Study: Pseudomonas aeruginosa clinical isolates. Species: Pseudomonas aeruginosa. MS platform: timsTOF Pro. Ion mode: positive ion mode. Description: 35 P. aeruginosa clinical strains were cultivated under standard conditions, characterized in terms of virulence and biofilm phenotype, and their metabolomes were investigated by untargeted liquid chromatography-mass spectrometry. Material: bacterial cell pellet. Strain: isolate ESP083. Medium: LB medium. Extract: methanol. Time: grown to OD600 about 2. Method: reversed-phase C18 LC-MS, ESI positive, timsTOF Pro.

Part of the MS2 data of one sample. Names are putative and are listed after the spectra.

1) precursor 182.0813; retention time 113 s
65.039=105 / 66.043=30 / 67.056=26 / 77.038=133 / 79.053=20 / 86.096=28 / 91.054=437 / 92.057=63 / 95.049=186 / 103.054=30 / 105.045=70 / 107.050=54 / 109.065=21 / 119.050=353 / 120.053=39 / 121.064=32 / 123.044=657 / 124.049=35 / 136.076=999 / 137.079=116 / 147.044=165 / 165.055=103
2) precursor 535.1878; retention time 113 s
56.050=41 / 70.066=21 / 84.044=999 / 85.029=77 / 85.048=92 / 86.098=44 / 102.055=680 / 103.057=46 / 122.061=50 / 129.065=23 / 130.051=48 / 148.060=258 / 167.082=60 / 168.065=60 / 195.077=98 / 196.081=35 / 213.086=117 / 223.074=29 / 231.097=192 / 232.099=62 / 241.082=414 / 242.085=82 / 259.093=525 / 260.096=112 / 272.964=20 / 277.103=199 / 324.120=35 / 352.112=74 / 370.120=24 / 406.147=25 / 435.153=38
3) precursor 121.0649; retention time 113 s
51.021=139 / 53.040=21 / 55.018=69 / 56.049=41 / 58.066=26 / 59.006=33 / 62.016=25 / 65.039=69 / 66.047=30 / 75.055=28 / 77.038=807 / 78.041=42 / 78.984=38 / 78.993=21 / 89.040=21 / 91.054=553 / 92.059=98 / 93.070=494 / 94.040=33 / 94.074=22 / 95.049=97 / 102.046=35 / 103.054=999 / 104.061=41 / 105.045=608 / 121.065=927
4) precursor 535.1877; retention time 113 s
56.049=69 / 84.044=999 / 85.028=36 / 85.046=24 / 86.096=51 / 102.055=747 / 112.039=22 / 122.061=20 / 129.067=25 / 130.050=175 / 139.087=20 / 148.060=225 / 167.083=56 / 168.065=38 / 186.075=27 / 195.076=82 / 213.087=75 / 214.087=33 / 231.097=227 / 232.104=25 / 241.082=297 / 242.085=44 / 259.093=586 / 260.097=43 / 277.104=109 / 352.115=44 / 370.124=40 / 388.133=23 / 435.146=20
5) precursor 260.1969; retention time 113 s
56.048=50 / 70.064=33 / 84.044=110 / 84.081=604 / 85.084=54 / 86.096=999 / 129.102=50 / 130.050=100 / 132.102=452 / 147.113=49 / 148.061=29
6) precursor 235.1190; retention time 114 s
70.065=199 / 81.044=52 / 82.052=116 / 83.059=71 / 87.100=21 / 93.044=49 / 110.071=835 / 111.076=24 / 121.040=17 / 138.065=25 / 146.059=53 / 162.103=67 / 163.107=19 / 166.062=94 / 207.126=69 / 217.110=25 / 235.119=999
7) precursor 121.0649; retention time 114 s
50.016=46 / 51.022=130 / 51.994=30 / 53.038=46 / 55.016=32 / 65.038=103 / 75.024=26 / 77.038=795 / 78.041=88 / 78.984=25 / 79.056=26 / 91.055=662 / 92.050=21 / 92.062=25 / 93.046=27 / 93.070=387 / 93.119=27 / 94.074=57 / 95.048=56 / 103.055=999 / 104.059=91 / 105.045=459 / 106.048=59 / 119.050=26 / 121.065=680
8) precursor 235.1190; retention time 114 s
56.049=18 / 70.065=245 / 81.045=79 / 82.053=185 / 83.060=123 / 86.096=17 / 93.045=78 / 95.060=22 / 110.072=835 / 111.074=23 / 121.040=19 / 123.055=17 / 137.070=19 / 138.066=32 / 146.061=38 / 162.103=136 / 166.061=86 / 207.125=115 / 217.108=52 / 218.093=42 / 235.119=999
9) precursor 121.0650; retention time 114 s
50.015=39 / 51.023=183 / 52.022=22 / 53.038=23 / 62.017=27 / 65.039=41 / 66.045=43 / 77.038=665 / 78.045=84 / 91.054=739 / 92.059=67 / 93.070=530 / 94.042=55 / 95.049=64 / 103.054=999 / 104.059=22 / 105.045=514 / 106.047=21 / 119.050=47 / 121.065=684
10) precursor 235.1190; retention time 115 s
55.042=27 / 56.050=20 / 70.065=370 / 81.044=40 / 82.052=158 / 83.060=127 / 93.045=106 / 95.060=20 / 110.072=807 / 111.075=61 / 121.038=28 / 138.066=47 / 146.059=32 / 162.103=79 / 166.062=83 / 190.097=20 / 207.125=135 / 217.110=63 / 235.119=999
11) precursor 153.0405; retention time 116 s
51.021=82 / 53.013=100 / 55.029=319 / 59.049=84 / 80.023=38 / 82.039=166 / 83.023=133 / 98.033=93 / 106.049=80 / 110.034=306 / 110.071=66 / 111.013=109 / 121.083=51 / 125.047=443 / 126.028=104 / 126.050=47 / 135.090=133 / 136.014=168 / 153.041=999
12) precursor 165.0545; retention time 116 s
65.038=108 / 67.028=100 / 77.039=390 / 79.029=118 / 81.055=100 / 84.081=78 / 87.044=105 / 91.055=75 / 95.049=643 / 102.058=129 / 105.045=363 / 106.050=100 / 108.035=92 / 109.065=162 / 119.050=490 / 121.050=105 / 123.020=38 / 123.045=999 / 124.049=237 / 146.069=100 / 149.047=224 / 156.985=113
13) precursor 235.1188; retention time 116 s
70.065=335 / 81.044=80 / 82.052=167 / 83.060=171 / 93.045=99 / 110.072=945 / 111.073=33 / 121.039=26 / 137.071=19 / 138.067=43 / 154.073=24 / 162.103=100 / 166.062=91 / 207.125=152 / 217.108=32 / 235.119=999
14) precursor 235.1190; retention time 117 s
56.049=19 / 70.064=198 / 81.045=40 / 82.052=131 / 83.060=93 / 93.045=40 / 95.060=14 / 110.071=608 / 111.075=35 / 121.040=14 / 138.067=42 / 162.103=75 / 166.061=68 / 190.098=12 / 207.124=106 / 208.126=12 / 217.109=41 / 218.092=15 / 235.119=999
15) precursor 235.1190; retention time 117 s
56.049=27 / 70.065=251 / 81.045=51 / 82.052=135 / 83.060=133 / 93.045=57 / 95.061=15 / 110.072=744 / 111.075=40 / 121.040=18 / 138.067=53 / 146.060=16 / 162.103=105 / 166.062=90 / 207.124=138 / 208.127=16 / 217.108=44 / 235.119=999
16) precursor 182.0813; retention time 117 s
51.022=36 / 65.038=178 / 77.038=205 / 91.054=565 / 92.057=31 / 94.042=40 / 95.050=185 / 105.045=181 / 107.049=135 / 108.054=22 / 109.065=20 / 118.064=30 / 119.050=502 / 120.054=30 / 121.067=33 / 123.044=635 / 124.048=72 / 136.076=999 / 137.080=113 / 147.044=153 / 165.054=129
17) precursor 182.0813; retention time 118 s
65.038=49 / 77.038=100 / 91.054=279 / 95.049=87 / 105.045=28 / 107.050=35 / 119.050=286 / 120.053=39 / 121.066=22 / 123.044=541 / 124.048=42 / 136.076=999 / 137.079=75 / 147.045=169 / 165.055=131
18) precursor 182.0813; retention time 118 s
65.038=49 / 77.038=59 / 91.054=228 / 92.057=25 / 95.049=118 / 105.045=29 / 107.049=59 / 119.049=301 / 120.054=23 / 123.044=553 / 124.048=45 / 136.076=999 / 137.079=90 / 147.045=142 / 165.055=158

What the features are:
1 (182.0813): Neutral formula C9H11NO3 ([M+H]+); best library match Tyrosine, SMILES C(c1ccc(O)cc1)C(N)C(=O)O. (Organic acids and derivatives / Carboxylic acids and derivatives).
Peak formulas, by exact mass: 65.039: C5H5+; 77.038: C6H5+ phenyl; 91.054: C7H7+ benzyl/tropylium; 95.049: C6H7O+; 103.054: C8H7+; 107.050: C7H7O+ hydroxybenzyl; 109.065: C7H9O+; 119.050: C8H7O+; 121.064: C8H9O+; 123.044: C7H7O2+; 136.076: C8H10NO+ tyrosine immonium; 147.044: C9H7O2+; 165.055: C9H9O3+
2 (535.1878): C20H31N4O13+; most likely C20H30N4O13 as [M+H]+. No structure assigned.
Peak formulas, by exact mass: 56.050: C3H6N+; 84.044: C4H6NO+; 85.029: C4H5O2+; 102.055: C4H8NO2+; 122.061: C7H8NO+; 130.051: C5H8NO3+; 148.060: C5H10NO4+; 167.082: C8H11N2O2+; 168.065: C8H10NO3+; 195.077: C9H11N2O3+; 231.097: C9H15N2O5+; 241.082: C10H13N2O5+; 259.093: C10H15N2O6+; 277.103: C10H17N2O7+
Structure candidates for C20H30N4O13 [M+H]+, most likely first: NC(CCC(=O)O)C(=O)NC(CCC(=O)O)C(=O)NC(CCC(=O)O)C(=O)NC(CCC(=O)O)C(=O)O (in silico) 12%; NC(CCC(=O)NC(CCC(=O)O)C(=O)NC(CCC(=O)NC(CCC(=O)O)C(=O)O)C(=O)O)C(=O)O 6%; NC(CCC(=O)O)C(=O)NC(CCC(=O)NC(CCC(=O)NC(CCC(=O)O)C(=O)O)C(=O)O)C(=O)O 3%; not listed 79%
3 (121.0649): The ion is C8H9O+.
Peak formulas, by exact mass: 55.018: C3H3O+; 65.039: C5H5+; 77.038: C6H5+; 91.054: C7H7+; 93.070: C7H9+; 95.049: C6H7O+; 103.054: C8H7+; 121.065: precursor
4 (535.1877): C20H31N4O13+; most likely C20H30N4O13 as [M+H]+. No structure assigned.
Peak formulas, by exact mass: 56.049: C3H6N+; 84.044: C4H6NO+; 86.096: C5H12N+; 102.055: C4H8NO2+; 130.050: C5H8NO3+; 148.060: C5H10NO4+; 195.076: C9H11N2O3+; 213.087: C9H13N2O4+; 231.097: C9H15N2O5+; 241.082: C10H13N2O5+; 259.093: C10H15N2O6+; 277.104: C10H17N2O7+
Structure candidates for C20H30N4O13 [M+H]+, most likely first: NC(CCC(=O)O)C(=O)NC(CCC(=O)O)C(=O)NC(CCC(=O)O)C(=O)NC(CCC(=O)O)C(=O)O (in silico) 12%; NC(CCC(=O)NC(CCC(=O)O)C(=O)NC(CCC(=O)NC(CCC(=O)O)C(=O)O)C(=O)O)C(=O)O 6%; NC(CCC(=O)O)C(=O)NC(CCC(=O)NC(CCC(=O)NC(CCC(=O)O)C(=O)O)C(=O)O)C(=O)O 3%; not listed 79%
5 (260.1969): C12H26N3O3+; most likely C12H25N3O3 as [M+H]+. No structure assigned. Likely class: Carboxylic acids and derivatives.
Peak formulas, by exact mass: 84.044: C4H6NO+; 84.081: C5H10N+; 86.096: C5H12N+; 129.102: C6H13N2O+; 130.050: C5H8NO3+; 132.102: C6H14NO2+; 147.113: C6H15N2O2+
6 (235.1190): [M+H]+, C11H14N4O2, C1CCC2C(=O)NC(Cc3cnc[nH]3)C(=O)N12, Cyclo(his-pro) [level 2]. Class: Carboxylic acids and derivatives.
Peak formulas, by exact mass: 70.065: C4H8N+; 81.044: C4H5N2+; 93.044: C5H5N2+; 110.071: C5H8N3+; 121.040: C6H5N2O+; 138.065: C6H8N3O+; 162.103: C9H12N3+; 166.062: C7H8N3O2+; 235.119: precursor
7 (121.0649): The ion is C8H9O+.
Peak formulas, by exact mass: 53.038: C4H5+; 65.038: C5H5+; 77.038: C6H5+; 91.055: C7H7+; 93.070: C7H9+; 103.055: C8H7+; 121.065: precursor
8 (235.1190): [M+H]+, C11H14N4O2, O=C1NC(Cc2cnc[nH]2)C(=O)N2CCCC12, Cyclo(his-pro) [level 2]. Belongs to Organic acids and derivatives > Carboxylic acids and derivatives.
Peak formulas, by exact mass: 56.049: C3H6N+; 70.065: C4H8N+; 81.045: C4H5N2+; 83.060: C4H7N2+; 93.045: C5H5N2+; 95.060: C5H7N2+; 110.072: C5H8N3+; 121.040: C6H5N2O+; 123.055: C6H7N2O+; 137.070: C7H9N2O+; 138.066: C6H8N3O+; 162.103: C9H12N3+; 166.061: C7H8N3O2+; 217.108: C11H13N4O+; 235.119: precursor
9 (121.0650): The ion is C8H9O+.
Peak formulas, by exact mass: 51.023: C4H3+; 65.039: C5H5+; 77.038: C6H5+; 91.054: C7H7+; 93.070: C7H9+; 95.049: C6H7O+; 103.054: C8H7+; 121.065: precursor
10 (235.1190): C11H14N4O2, seen as [M+H]+. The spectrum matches Cyclo(his-pro), C1(=O)NC(Cc2cnc[nH]2)C(=O)N2CCCC12 (MSI level 2). Class: Organic acids and derivatives / Carboxylic acids and derivatives.
Peak formulas, by exact mass: 56.050: C3H6N+; 70.065: C4H8N+; 81.044: C4H5N2+; 83.060: C4H7N2+; 93.045: C5H5N2+; 95.060: C5H7N2+; 110.072: C5H8N3+; 138.066: C6H8N3O+; 162.103: C9H12N3+; 166.062: C7H8N3O2+; 190.097: C10H12N3O+; 207.125: C10H15N4O+; 235.119: precursor
11 (153.0405): C5H5N4O2+; most likely C5H4N4O2 as [M+H]+. No structure assigned.
Peak formulas, by exact mass: 53.013: C2HN2+; 55.029: C2H3N2+; 82.039: C3H4N3+; 110.034: C4H4N3O+; 125.047: C4H5N4O+; 153.041: precursor
Structure candidates for C5H4N4O2 [M+H]+, most likely first: 7,9-dihydro-3H-purine-2,8-dione, O=c1ncc2[nH]c(=O)[nH]c2[nH]1 13%; 3-hydroxy-7H-purin-6-one, O=c1ncn(O)c2nc[nH]c12 4%; not listed 83%
12 (165.0545): The ion is C9H9O3+.
Peak formulas, by exact mass: 65.038: C5H5+; 77.039: C6H5+; 91.055: C7H7+; 95.049: C6H7O+; 109.065: C7H9O+; 119.050: C8H7O+; 123.045: C7H7O2+
13 (235.1188): Neutral formula C11H14N4O2 ([M+H]+); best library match Cyclo(his-pro), SMILES O=C1NC(Cc2cnc[nH]2)C(=O)N2CCCC12. Compound class: Organic acids and derivatives > Carboxylic acids and derivatives.
Peak formulas, by exact mass: 70.065: C4H8N+; 81.044: C4H5N2+; 83.060: C4H7N2+; 93.045: C5H5N2+; 110.072: C5H8N3+; 121.039: C6H5N2O+; 137.071: C7H9N2O+; 138.067: C6H8N3O+; 162.103: C9H12N3+; 166.062: C7H8N3O2+; 207.125: C10H15N4O+; 217.108: C11H13N4O+; 235.119: precursor
14 (235.1190): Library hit: Cyclo(his-pro); C11H14N4O2; [M+H]+; O=C1NC(Cc2cnc[nH]2)C(=O)N2CCCC12. Belongs to Organic acids and derivatives > Carboxylic acids and derivatives.
Peak formulas, by exact mass: 56.049: C3H6N+; 70.064: C4H8N+; 81.045: C4H5N2+; 83.060: C4H7N2+; 93.045: C5H5N2+; 95.060: C5H7N2+; 110.071: C5H8N3+; 121.040: C6H5N2O+; 138.067: C6H8N3O+; 162.103: C9H12N3+; 166.061: C7H8N3O2+; 190.098: C10H12N3O+; 207.124: C10H15N4O+; 217.109: C11H13N4O+; 235.119: precursor
15 (235.1190): [M+H]+ of Cyclo(his-pro) (C11H14N4O2); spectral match. C1(=O)C(Cc2cnc[nH]2)NC(=O)C2CCCN12. Class: Carboxylic acids and derivatives.
Peak formulas, by exact mass: 56.049: C3H6N+; 70.065: C4H8N+; 81.045: C4H5N2+; 83.060: C4H7N2+; 93.045: C5H5N2+; 95.061: C5H7N2+; 110.072: C5H8N3+; 121.040: C6H5N2O+; 138.067: C6H8N3O+; 162.103: C9H12N3+; 166.062: C7H8N3O2+; 207.124: C10H15N4O+; 217.108: C11H13N4O+; 235.119: precursor
16 (182.0813): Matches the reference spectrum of Tyrosine. Formula C9H11NO3, ion [M+H]+, structure NC(Cc1ccc(O)cc1)C(=O)O. Isomers are not excluded. (Organic acids and derivatives > Carboxylic acids and derivatives).
Peak formulas, by exact mass: 65.038: C5H5+; 77.038: C6H5+ phenyl; 91.054: C7H7+ benzyl/tropylium; 95.050: C6H7O+; 107.049: C7H7O+ hydroxybenzyl; 109.065: C7H9O+; 119.050: C8H7O+; 123.044: C7H7O2+; 136.076: C8H10NO+ tyrosine immonium; 147.044: C9H7O2+; 165.054: C9H9O3+
17 (182.0813): Putatively Tyrosine (C9H11NO3, [M+H]+): NC(Cc1ccc(O)cc1)C(=O)O Isomers are not excluded. Class: Organic acids and derivatives > Carboxylic acids and derivatives.
Peak formulas, by exact mass: 65.038: C5H5+; 77.038: C6H5+; 91.054: C7H7+; 95.049: C6H7O+; 119.050: C8H7O+; 121.066: C8H9O+; 123.044: C7H7O2+; 136.076: C8H10NO+; 147.045: C9H7O2+; 165.055: C9H9O3+
18 (182.0813): [M+H]+ of Tyrosine (C9H11NO3); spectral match. NC(Cc1ccc(O)cc1)C(=O)O. Class: Organic acids and derivatives / Carboxylic acids and derivatives.
Peak formulas, by exact mass: 65.038: C5H5+; 77.038: C6H5+; 91.054: C7H7+; 95.049: C6H7O+; 107.049: C7H7O+; 119.049: C8H7O+; 123.044: C7H7O2+; 136.076: C8H10NO+; 147.045: C9H7O2+; 165.055: C9H9O3+
